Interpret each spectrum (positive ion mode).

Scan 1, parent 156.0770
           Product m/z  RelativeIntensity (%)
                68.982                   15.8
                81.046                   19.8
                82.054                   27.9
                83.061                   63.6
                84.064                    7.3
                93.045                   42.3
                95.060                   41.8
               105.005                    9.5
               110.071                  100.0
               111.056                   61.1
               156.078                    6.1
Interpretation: [M+H]+ of histidine (C6H9N3O2); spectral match. NC(Cc1cnc[nH]1)C(=O)O A positional isomer or stereoisomer could give the same spectrum. Compound class: Carboxylic acids and derivatives. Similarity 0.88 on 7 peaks. tR 15 s.
Assigned peaks: 156.078 C6H10N3O2+ precursor; 111.056 C5H7N2O+ (CH3NO lost); 110.071 C5H8N3+ histidine immonium; 95.060 C5H7N2+ (CH3NO2 lost); 93.045 C5H5N2+ (CH5NO2 lost); 83.061 C4H7N2+ (*Cc1cnc[nH]1); 81.046 C4H5N2+ (*Cc1cnc[nH]1)

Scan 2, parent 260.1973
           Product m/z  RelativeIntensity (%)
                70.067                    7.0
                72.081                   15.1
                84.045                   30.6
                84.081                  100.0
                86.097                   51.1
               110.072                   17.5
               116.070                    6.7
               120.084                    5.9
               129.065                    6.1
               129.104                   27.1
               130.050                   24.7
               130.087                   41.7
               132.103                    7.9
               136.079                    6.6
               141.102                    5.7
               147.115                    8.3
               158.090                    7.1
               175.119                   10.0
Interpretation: Tentative composition C12H26N3O3+. Estimated probability 0.53. tR 27 s.
Assigned peaks: 141.102 C7H13N2O+; 132.103 C6H14NO2+; 130.087 C6H12NO2+; 130.050 C5H8NO3+; 129.065 C5H9N2O2+; 110.072 C5H8N3+; 86.097 C5H12N+; 84.081 C5H10N+; 84.045 C4H6NO+; 72.081 C4H10N+

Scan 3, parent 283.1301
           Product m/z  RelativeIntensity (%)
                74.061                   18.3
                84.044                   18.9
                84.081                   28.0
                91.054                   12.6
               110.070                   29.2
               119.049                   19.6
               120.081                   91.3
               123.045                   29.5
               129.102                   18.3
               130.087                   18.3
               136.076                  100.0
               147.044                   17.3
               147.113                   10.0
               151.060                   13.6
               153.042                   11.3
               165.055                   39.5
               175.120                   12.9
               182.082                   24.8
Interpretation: Likely formula C13H18N2O5 ([M+H]+, ion C13H19N2O5+). Likely class: Carboxylic acids and derivatives. Estimated probability 0.91. tR 37 s.
Assigned peaks: 182.082 C9H12NO3+; 165.055 C9H9O3+; 153.042 C7H7NO3+•; 151.060 C5H11O5+; 147.113 C6H15N2O2+; 147.044 C9H7O2+; 136.076 C8H10NO+; 130.087 C6H12NO2+; 129.102 C6H13N2O+; 123.045 C7H7O2+; 120.081 C8H10N+; 119.049 C8H7O+; 91.054 C7H7+; 84.081 C5H10N+; 84.044 C4H6NO+; 74.061 C3H8NO+
Chance of each structure for C13H18N2O5 [M+H]+: Thr-Tyr, CC(O)C(N)C(=O)NC(Cc1ccc(O)cc1)C(=O)O: 0.47; CC(OC(=O)C(N)Cc1ccc(O)cc1)C(N)C(=O)O: 0.03; none of these: 0.50

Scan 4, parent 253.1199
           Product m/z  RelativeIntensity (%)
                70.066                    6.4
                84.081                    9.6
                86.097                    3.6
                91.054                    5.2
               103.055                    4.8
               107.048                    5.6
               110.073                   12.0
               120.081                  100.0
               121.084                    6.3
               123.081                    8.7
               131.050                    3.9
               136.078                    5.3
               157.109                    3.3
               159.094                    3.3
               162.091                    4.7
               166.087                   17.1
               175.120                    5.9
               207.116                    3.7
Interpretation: Likely formula C12H16N2O4 ([M+H]+, ion C12H17N2O4+). Likely class: Carboxylic acids and derivatives. Estimated probability 0.76. tR 64 s.
Assigned peaks: 166.087 C9H12NO2+ (C3H5NO2 lost); 162.091 C10H12NO+ (C2H5NO3 lost); 123.081 C8H11O+; 120.081 C8H10N+; 103.055 C8H7+; 91.054 C7H7+; 84.081 C5H10N+; 70.066 C4H8N+

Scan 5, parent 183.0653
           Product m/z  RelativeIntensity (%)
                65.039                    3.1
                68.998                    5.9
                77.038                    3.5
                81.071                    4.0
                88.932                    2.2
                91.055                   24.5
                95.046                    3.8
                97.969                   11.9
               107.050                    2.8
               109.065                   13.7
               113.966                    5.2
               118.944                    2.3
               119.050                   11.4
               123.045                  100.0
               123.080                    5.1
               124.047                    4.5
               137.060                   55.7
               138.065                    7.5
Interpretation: Likely formula C9H10O4 ([M+H]+, ion C9H11O4+). Likely class: Phenylpropanoic acids. Estimated probability 1.00. tR 103 s.
Assigned peaks: 137.060 C8H9O2+ (CH2O2 lost); 123.045 C7H7O2+ (C2H4O2 lost); 119.050 C8H7O+ (CH2O2 + H2O lost); 109.065 C7H9O+ (C2H2O3 lost); 91.055 C7H7+ (C2H4O4 lost)
Chance of each structure for C9H10O4 [M+H]+: 3,5-Dihydroxyphenylpropionoic acid, O=C(O)CCc1cc(O)cc(O)c1: 0.29; O=C(O)CCC1=CC(=O)C(O)C=C1 (in silico): 0.03; Hydroxyphenyllactic acid, O=C(O)C(O)Cc1ccc(O)cc1: 0.03; none of these: 0.65

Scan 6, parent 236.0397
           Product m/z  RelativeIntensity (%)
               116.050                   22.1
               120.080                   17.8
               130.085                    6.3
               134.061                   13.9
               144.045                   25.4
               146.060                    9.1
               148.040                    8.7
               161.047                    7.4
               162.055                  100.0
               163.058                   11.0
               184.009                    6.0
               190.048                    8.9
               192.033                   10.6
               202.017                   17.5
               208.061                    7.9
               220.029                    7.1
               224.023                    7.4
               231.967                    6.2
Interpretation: Unknown. tR 144 s.

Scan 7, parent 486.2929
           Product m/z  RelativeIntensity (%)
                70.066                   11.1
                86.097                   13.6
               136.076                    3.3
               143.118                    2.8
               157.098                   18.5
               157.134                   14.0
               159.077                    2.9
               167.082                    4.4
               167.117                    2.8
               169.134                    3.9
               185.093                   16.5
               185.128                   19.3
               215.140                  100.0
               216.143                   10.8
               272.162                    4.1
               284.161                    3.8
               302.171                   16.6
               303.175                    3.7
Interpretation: Likely formula C22H39N5O7 ([M+H]+, ion C22H40N5O7+). Likely class: Polypeptides. Estimated probability 0.97. tR 180 s.
Assigned peaks: 302.171 C13H24N3O5+; 272.162 C12H22N3O4+; 215.140 C10H19N2O3+; 185.128 C9H17N2O2+; 185.093 C8H13N2O3+; 167.082 C8H11N2O2+; 157.134 C8H17N2O+; 157.098 C7H13N2O2+; 86.097 C5H12N+; 70.066 C4H8N+
Chance of each structure for C22H39N5O7 [M+H]+: CC(C)CC(NC(=O)C(C)N)C(=O)NC(CO)C(=O)N1CCCC1C(=O)NC(C(=O)O)C(C)C (in silico): 0.06; CC(C)CC(N)C(=O)NC(C)C(=O)NC(CO)C(=O)N1CCCC1C(=O)NC(C(=O)O)C(C)C (in silico): 0.06; none of these: 0.88

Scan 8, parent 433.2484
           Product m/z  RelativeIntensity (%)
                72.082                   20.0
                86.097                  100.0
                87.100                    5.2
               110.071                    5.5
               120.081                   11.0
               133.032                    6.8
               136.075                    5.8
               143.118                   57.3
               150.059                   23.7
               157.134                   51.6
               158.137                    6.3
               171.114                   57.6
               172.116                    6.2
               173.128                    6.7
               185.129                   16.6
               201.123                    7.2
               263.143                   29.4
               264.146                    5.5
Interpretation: Likely formula C19H36N4O5S ([M+H]+, ion C19H37N4O5S+). Likely class: Polypeptides. Estimated probability 0.98. tR 195 s.
Assigned peaks: 263.143 C11H23N2O3S+; 201.123 C9H17N2O3+; 185.129 C9H17N2O2+; 173.128 C8H17N2O2+; 171.114 C8H15N2O2+; 157.134 C8H17N2O+; 150.059 C5H12NO2S+; 143.118 C7H15N2O+; 136.075 C8H10NO+; 133.032 C5H9O2S+; 120.081 C8H10N+; 110.071 C5H8N3+; 86.097 C5H12N+; 72.082 C4H10N+

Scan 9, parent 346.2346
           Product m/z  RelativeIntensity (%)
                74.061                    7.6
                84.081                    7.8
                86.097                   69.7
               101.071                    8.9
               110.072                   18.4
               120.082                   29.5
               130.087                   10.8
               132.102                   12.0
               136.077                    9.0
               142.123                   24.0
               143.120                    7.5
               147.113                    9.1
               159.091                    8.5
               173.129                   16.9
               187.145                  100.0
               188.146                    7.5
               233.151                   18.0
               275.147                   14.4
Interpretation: Likely formula C16H31N3O5 ([M+H]+, ion C16H32N3O5+). Estimated probability 0.96. tR 196 s.
Assigned peaks: 233.151 C10H21N2O4+; 187.145 C9H19N2O2+; 173.129 C8H17N2O2+; 147.113 C6H15N2O2+; 142.123 C8H16NO+; 136.077 C8H10NO+; 132.102 C6H14NO2+; 130.087 C6H12NO2+; 120.082 C8H10N+; 110.072 C5H8N3+; 101.071 C4H9N2O+; 86.097 C5H12N+; 84.081 C5H10N+; 74.061 C3H8NO+

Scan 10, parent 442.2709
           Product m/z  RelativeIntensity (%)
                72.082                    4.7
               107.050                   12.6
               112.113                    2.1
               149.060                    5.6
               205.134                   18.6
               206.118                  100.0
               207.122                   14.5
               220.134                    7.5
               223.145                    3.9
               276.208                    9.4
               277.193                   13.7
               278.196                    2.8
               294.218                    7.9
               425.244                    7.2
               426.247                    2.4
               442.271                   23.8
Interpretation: The ion is C25H36N3O4+. Likely class: Phenols. Estimated probability 0.98. tR 198 s.
Assigned peaks: 442.271 C25H36N3O4+ precursor; 425.244 C25H33N2O4+ (NH3 lost); 294.218 C16H28N3O2+; 277.193 C16H25N2O2+; 276.208 C16H26N3O+; 220.134 C13H18NO2+; 206.118 C12H16NO2+; 205.134 C12H17N2O+; 149.060 C9H9O2+; 107.050 C7H7O+; 72.082 C4H10N+

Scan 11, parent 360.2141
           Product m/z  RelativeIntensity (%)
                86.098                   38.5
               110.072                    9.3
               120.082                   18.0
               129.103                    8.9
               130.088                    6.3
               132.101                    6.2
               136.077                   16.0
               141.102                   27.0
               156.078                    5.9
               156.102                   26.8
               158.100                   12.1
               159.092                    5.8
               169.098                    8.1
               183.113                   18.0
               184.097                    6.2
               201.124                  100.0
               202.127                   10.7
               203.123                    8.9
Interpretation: Likely formula C16H29N3O6 ([M+H]+, ion C16H30N3O6+). Likely class: Polypeptides. Estimated probability 0.97. tR 201 s.
Assigned peaks: 201.124 C9H17N2O3+; 184.097 C9H14NO3+; 183.113 C9H15N2O2+; 169.098 C8H13N2O2+; 159.092 C10H11N2+; 156.102 C8H14NO2+; 156.078 C6H10N3O2+; 141.102 C7H13N2O+; 136.077 C8H10NO+; 132.101 C6H14NO2+; 129.103 C6H13N2O+; 120.082 C8H10N+; 110.072 C5H8N3+; 86.098 C5H12N+

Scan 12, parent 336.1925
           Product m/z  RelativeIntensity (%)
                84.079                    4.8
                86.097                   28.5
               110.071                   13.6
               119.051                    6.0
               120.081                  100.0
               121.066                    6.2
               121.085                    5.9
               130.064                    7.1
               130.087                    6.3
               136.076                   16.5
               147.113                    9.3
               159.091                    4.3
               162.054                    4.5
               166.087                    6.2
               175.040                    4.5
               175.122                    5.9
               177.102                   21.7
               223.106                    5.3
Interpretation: Likely formula C17H25N3O4 ([M+H]+, ion C17H26N3O4+). Estimated probability 0.92. tR 201 s.
Assigned peaks: 177.102 C10H13N2O+; 175.040 C10H7O3+; 166.087 C9H12NO2+; 147.113 C6H15N2O2+; 136.076 C8H10NO+; 130.087 C6H12NO2+; 120.081 C8H10N+; 110.071 C5H8N3+; 86.097 C5H12N+
Chance of each structure for C17H25N3O4 [M+H]+: Leu-Gly-Phe, CC(C)CC(N)C(=O)NCC(=O)NC(Cc1ccccc1)C(=O)O: 0.19; Gly-Leu-Phe, CC(C)CC(NC(=O)CN)C(=O)NC(Cc1ccccc1)C(=O)O: 0.14; Gly-Phe-Leu, CC(C)CC(NC(=O)C(Cc1ccccc1)NC(=O)CN)C(=O)O: 0.06; Leu-Phe-Gly, CC(C)CC(N)C(=O)NC(Cc1ccccc1)C(=O)NCC(=O)O: 0.04; Gly-Phe-Ile, CCC(C)C(NC(=O)C(Cc1ccccc1)NC(=O)CN)C(=O)O: 0.04; none of these: 0.53

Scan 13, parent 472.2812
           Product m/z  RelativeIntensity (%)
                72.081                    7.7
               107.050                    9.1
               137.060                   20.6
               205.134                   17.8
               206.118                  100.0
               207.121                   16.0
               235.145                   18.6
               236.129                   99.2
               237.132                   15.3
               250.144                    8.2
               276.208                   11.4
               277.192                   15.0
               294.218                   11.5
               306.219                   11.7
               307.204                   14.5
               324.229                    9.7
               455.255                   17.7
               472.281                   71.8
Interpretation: Likely formula C26H37N3O5 ([M+H]+, ion C26H38N3O5+). Likely class: Phenols. Estimated probability 0.92. tR 201 s.
Assigned peaks: 472.281 C26H38N3O5+ precursor; 455.255 C26H35N2O5+ (NH3 lost); 324.229 C17H30N3O3+; 307.204 C17H27N2O3+; 306.219 C17H28N3O2+; 294.218 C16H28N3O2+; 277.192 C16H25N2O2+; 276.208 C16H26N3O+; 250.144 C14H20NO3+; 236.129 C13H18NO3+; 235.145 C13H19N2O2+; 206.118 C12H16NO2+; 205.134 C12H17N2O+; 137.060 C8H9O2+; 107.050 C7H7O+; 72.081 C4H10N+
Chance of each structure for C26H37N3O5 [M+H]+: COc1cc(CCC(=O)NCCCN(CCCCN)C(=O)CCc2ccc(O)cc2)ccc1O (in silico): 0.12; COc1cc(CCC(=O)N(CCCCN)CCCNC(=O)CCc2ccc(O)cc2)ccc1O (in silico): 0.05; none of these: 0.83

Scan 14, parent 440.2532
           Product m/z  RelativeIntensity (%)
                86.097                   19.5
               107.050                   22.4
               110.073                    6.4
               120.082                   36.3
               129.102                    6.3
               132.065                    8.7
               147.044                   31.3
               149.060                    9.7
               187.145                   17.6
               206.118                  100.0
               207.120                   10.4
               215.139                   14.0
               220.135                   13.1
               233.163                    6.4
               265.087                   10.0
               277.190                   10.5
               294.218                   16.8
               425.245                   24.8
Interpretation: Likely formula C25H33N3O4 ([M+H]+, ion C25H34N3O4+). Estimated probability 0.95. tR 204 s.
Assigned peaks: 294.218 C16H28N3O2+; 265.087 C17H13O3+; 220.135 C13H18NO2+; 215.139 C10H19N2O3+; 206.118 C12H16NO2+; 187.145 C9H19N2O2+; 149.060 C9H9O2+; 147.044 C9H7O2+; 132.065 C5H10NO3+; 129.102 C6H13N2O+; 120.082 C8H10N+; 107.050 C7H7O+; 86.097 C5H12N+
Chance of each structure for C25H33N3O4 [M+H]+: O=C(C=Cc1ccc(O)cc1)NCCCCNCCCNC(=O)CCc1ccc(O)cc1 (in silico): 0.13; O=C1CC(c2ccc(O)cc2)NCCCN(C(=O)CCc2ccc(O)cc2)CCCCN1 (in silico): 0.04; none of these: 0.83

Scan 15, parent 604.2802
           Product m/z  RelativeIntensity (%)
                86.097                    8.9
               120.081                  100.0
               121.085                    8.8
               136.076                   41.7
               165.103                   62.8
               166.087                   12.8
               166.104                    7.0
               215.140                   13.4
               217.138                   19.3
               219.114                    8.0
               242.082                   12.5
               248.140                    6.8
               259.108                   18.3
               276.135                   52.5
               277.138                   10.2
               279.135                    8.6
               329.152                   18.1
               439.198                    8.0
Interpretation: Likely formula C32H37N5O7 ([M+H]+, ion C32H38N5O7+). Likely class: Polypeptides. Estimated probability 0.92. tR 225 s.
Assigned peaks: 439.198 C23H27N4O5+; 329.152 C18H21N2O4+; 279.135 C14H19N2O4+; 276.135 C14H18N3O3+; 259.108 C14H15N2O3+; 248.140 C13H18N3O2+; 242.082 C14H12NO3+; 219.114 C12H15N2O2+; 215.140 C10H19N2O3+; 166.087 C9H12NO2+; 165.103 C9H13N2O+; 136.076 C8H10NO+; 120.081 C8H10N+; 86.097 C5H12N+
Chance of each structure for C32H37N5O7 [M+H]+: NC(=O)CCC(NC(=O)C(N)Cc1ccccc1)C(=O)NC(Cc1ccc(O)cc1)C(=O)NC(Cc1ccccc1)C(=O)O (in silico): 0.22; none of these: 0.78

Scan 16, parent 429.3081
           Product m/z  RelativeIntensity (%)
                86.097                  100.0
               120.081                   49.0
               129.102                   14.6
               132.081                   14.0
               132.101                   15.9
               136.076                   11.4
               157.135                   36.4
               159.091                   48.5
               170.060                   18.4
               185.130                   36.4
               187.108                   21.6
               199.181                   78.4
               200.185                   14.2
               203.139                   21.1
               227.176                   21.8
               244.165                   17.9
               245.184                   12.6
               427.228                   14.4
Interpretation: The ion is C21H41N4O5+. Estimated probability 0.91. tR 226 s.
Assigned peaks: 227.176 C12H23N2O2+; 203.139 C9H19N2O3+; 199.181 C11H23N2O+; 187.108 C8H15N2O3+; 185.130 C9H17N2O2+; 170.060 C11H8NO+; 159.091 C10H11N2+; 157.135 C8H17N2O+; 136.076 C8H10NO+; 132.081 C9H10N+; 129.102 C6H13N2O+; 120.081 C8H10N+; 86.097 C5H12N+

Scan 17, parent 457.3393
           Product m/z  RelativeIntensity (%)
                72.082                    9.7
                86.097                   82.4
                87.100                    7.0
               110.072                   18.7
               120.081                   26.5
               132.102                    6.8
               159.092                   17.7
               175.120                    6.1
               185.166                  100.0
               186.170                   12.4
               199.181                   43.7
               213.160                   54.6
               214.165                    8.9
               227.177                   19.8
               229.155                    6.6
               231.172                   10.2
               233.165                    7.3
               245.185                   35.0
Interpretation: Likely formula C23H44N4O5 ([M+H]+, ion C23H45N4O5+). Estimated probability 0.97. tR 237 s.
Assigned peaks: 245.185 C12H25N2O3+; 233.165 C14H21N2O+; 231.172 C11H23N2O3+; 229.155 C11H21N2O3+; 227.177 C12H23N2O2+; 213.160 C11H21N2O2+; 199.181 C11H23N2O+; 185.166 C10H21N2O+; 175.120 C6H15N4O2+; 159.092 C10H11N2+; 132.102 C6H14NO2+; 120.081 C8H10N+; 110.072 C5H8N3+; 86.097 C5H12N+; 72.082 C4H10N+

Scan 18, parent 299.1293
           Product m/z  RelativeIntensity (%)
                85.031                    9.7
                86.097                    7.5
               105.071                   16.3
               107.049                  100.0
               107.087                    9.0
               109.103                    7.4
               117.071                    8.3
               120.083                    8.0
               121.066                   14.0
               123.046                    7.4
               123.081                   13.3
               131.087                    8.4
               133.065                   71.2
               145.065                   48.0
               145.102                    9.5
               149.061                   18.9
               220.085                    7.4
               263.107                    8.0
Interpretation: The ion is C18H19O4+. Estimated probability 0.99. tR 241 s.
Assigned peaks: 263.107 C18H15O2+ (2 H2O lost); 145.102 C11H13+; 145.065 C10H9O+; 133.065 C9H9O+; 123.081 C8H11O+; 117.071 C9H9+; 107.049 C7H7O+; 105.071 C8H9+
Chance of each structure for C18H18O4 [M+H]+: Enterolactone, O=C1OCC(Cc2cccc(O)c2)C1Cc1cccc(O)c1: 0.28; 3,4-bis[(4-hydroxyphenyl)methyl]oxolan-2-one, O=C1OCC(Cc2ccc(O)cc2)C1Cc1ccc(O)cc1: 0.06; none of these: 0.66

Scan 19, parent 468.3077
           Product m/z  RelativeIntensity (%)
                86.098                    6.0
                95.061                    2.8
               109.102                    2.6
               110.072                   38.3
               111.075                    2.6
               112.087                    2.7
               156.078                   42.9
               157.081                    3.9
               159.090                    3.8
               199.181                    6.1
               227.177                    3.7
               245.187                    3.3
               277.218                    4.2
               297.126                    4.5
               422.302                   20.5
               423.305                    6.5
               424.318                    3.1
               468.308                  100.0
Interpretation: Likely formula C24H41N3O6 ([M+H]+, ion C24H42N3O6+). Estimated probability 0.91. tR 253 s.
Assigned peaks: 468.308 C24H42N3O6+ precursor; 424.318 C23H42N3O4+ (CO2 lost); 422.302 C23H40N3O4+ (CH2O2 lost); 277.218 C18H29O2+; 245.187 C12H25N2O3+; 227.177 C12H23N2O2+; 199.181 C11H23N2O+; 156.078 C6H10N3O2+; 112.087 C5H10N3+; 110.072 C5H8N3+; 109.102 C8H13+; 95.061 C5H7N2+; 86.098 C5H12N+

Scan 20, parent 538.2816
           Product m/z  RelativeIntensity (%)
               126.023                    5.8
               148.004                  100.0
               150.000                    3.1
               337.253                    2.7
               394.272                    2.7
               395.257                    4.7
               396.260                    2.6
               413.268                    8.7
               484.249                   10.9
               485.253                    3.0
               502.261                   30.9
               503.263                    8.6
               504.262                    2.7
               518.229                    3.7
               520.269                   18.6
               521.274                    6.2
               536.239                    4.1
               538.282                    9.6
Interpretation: Level 2: Taurocholic acid | C26H45NO7S | [M+Na]+ | CC(CCC(O)=NCCS(=O)(=O)O)C1CCC2C3C(O)CC4CC(O)CCC4(C)C3CC(O)C12C Ambiguous: taurohyocholic acid (CC(CCC(=O)NCCS(=O)(=O)O)C1CCC2C3C(O)C(O)C4CC(O)CCC4(C)C3CCC12C) fits too. Compound class: Lipids and lipid-like molecules / Steroids and steroid derivatives. tR 255 s.
Assigned peaks: 538.282 C26H45NNaO7S+ precursor; 413.268 C24H38NaO4+; 396.260 C22H38NO3S+; 148.004 C2H7NNaO3S+

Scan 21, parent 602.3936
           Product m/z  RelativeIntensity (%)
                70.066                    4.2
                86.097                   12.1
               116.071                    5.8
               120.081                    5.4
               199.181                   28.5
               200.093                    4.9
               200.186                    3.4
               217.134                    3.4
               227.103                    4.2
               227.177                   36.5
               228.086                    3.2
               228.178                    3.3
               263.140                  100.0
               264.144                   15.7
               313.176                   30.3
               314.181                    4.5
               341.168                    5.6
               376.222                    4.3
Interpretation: Likely formula C32H51N5O6 ([M+H]+, ion C32H52N5O6+). Likely class: Polypeptides. Estimated probability 0.93. tR 270 s.
Assigned peaks: 313.176 C15H25N2O5+; 263.140 C14H19N2O3+; 227.177 C12H23N2O2+; 227.103 C10H15N2O4+; 199.181 C11H23N2O+; 120.081 C8H10N+; 116.071 C5H10NO2+; 86.097 C5H12N+; 70.066 C4H8N+

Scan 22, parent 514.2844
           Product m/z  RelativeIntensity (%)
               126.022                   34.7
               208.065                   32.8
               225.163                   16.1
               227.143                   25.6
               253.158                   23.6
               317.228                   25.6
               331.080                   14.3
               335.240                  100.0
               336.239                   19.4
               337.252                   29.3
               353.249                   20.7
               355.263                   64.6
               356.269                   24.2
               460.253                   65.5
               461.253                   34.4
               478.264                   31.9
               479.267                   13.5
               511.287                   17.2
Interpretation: Likely formula C26H43NO7S ([M+H]+, ion C26H44NO7S+). Likely class: Steroids and steroid derivatives. Estimated probability 0.75. tR 271 s.
Assigned peaks: 478.264 C26H40NO5S+ (2 H2O lost); 460.253 C26H38NO4S+ (3 H2O lost); 355.263 C24H35O2+; 353.249 C24H33O2+; 337.252 C24H33O+; 336.239 C16H34NO6+; 317.228 C24H29+; 227.143 C16H19O+; 208.065 C7H14NO4S+; 126.022 C2H8NO3S+
Chance of each structure for C26H43NO7S [M+H]+: 7-oxo-taurodeoxycholate, CC(CCC(=O)NCCS(=O)(=O)O)C1CCC2C3C(=O)CC4CC(O)CCC4(C)C3CC(O)C12C: 0.07; CC(CCC(=O)NCCS(=O)(=O)O)C1CCC23C4C(CC(O)C12C)C1(C)CCC(O)CC1CC43O: 0.05; CC(CCC(=O)NCCS(=O)(=O)O)C1CCC2C3C(=O)C(O)C4CC(O)CCC4(C)C3CCC12C (in silico): 0.03; none of these: 0.85

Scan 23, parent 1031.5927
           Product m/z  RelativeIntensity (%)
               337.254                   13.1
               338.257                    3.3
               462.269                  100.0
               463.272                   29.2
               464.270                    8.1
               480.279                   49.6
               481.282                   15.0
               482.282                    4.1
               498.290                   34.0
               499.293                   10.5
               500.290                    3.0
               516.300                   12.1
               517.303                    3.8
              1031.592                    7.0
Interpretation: The ion is C52H91N2O14S2+. Likely class: Steroids and steroid derivatives. Estimated probability 1.00. tR 274 s.
Assigned peaks: 1031.592 C52H91N2O14S2+ precursor; 464.270 C22H42NO7S+

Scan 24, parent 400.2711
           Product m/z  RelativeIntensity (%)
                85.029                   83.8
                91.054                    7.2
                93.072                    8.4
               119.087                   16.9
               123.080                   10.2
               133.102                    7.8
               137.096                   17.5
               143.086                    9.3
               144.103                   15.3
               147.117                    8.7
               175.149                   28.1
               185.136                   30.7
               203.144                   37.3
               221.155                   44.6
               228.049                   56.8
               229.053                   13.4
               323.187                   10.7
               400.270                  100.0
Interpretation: CAR 14:2;O2, C21H37NO6, [M+H]+; acylcarnitine by its class-specific fragments. tR 277 s.
Assigned peaks: 400.270 C21H38NO6+ precursor; 323.187 C18H27O5+ (C3H11NO lost); 221.155 C14H21O2+; 203.144 C14H19O+; 175.149 C13H19+; 147.117 C11H15+; 144.103 C7H14NO2+; 143.086 C11H11+; 137.096 C9H13O+; 133.102 C10H13+; 123.080 C8H11O+; 119.087 C9H11+; 91.054 C7H7+; 85.029 C4H5O2+

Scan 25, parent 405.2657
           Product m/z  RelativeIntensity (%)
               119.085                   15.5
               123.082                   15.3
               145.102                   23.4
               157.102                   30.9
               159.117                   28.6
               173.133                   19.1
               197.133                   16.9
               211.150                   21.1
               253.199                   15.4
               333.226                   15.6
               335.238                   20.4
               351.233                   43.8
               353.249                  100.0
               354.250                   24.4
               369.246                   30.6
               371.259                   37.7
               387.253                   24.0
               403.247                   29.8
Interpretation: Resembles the [M+H-2H2O]+ spectrum of 3alpha,6beta,7beta,12alpha-Tetrahydroxy-5beta-cholan-24-oic Acid (CC(CCC(=O)O)C1CCC2C3C(O)C(O)C4CC(O)CCC4(C)C3CC(O)C12C, m/z 389.2686); the precursor differs by +O. That gives C24H37O5+. The scaffold is a hypothesis. tR 294 s.
Assigned peaks: 387.253 C24H35O4+ (H2O lost); 369.246 C24H33O3+ (2 H2O lost); 351.233 C24H31O2+ (3 H2O lost); 211.150 C16H19+; 197.133 C15H17+; 173.133 C13H17+; 159.117 C12H15+; 157.102 C12H13+; 145.102 C11H13+; 123.082 C8H11O+; 119.085 C9H11+

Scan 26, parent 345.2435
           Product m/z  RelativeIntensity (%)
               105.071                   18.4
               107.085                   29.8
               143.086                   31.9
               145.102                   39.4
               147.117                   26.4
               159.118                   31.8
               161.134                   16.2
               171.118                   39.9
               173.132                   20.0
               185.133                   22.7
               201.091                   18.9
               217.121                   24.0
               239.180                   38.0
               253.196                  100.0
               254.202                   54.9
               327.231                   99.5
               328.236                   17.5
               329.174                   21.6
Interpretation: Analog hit: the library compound | CC(CCCC(=O)O)C1CCC2C3C(O)CC4CC(O)CCC4(C)C3CC(O)C12C | [M+H-2H2O]+ | delta -42.0470 | -C3H6. That gives C22H33O3+. The link is tentative. tR 295 s.
Assigned peaks: 327.231 C22H31O2+ (H2O lost); 254.202 C19H26+•; 253.196 C19H25+ (C3H8O3 lost); 239.180 C18H23+; 185.133 C14H17+; 171.118 C13H15+; 161.134 C12H17+; 147.117 C11H15+; 145.102 C11H13+; 143.086 C11H11+; 107.085 C8H11+; 105.071 C8H9+

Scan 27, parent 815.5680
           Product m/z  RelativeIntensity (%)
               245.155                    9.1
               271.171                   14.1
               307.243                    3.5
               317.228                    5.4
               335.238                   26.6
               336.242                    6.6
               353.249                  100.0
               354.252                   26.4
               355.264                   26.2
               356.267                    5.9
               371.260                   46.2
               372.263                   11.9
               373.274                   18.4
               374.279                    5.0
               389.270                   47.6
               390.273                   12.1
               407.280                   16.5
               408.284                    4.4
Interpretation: No confident match or formula. tR 302 s.

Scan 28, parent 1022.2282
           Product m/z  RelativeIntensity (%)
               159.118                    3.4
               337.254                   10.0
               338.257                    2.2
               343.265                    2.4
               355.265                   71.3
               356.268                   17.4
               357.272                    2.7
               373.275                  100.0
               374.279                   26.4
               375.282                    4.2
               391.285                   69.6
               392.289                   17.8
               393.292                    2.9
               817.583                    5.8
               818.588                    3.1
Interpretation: No annotation. tR 307 s.

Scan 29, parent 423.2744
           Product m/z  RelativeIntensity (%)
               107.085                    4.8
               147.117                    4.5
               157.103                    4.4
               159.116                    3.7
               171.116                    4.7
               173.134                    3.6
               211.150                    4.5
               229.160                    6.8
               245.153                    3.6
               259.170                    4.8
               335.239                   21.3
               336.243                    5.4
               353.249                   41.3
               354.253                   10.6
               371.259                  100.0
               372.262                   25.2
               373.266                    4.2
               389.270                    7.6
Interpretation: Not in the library, but it fragments like 3alpha,6beta,7beta,12alpha-Tetrahydroxy-5beta-cholan-24-oic Acid (CC(CCC(=O)O)C1CCC2C3C(O)C(O)C4CC(O)CCC4(C)C3CC(O)C12C) offset by -2.0157 = -H2. Likely C24H38O6, observed as [M+H]+. Reads as two fewer hydrogens (one more ring or double bond). Treat the relationship as a lead only. tR 317 s.
Assigned peaks: 259.170 C17H23O2+; 229.160 C16H21O+; 211.150 C16H19+; 173.134 C13H17+; 147.117 C11H15+; 107.085 C8H11+

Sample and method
Sample origin: Mus musculus
MS platform: maXis
Preparation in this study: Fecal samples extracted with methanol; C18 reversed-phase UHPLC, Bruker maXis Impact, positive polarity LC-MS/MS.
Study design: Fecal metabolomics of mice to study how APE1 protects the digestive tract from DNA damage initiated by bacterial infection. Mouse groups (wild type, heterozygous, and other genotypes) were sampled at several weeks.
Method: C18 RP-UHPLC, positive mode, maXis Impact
Material: feces
Extract: methanol
Dataset: SEED Mouse Fecal
Accession: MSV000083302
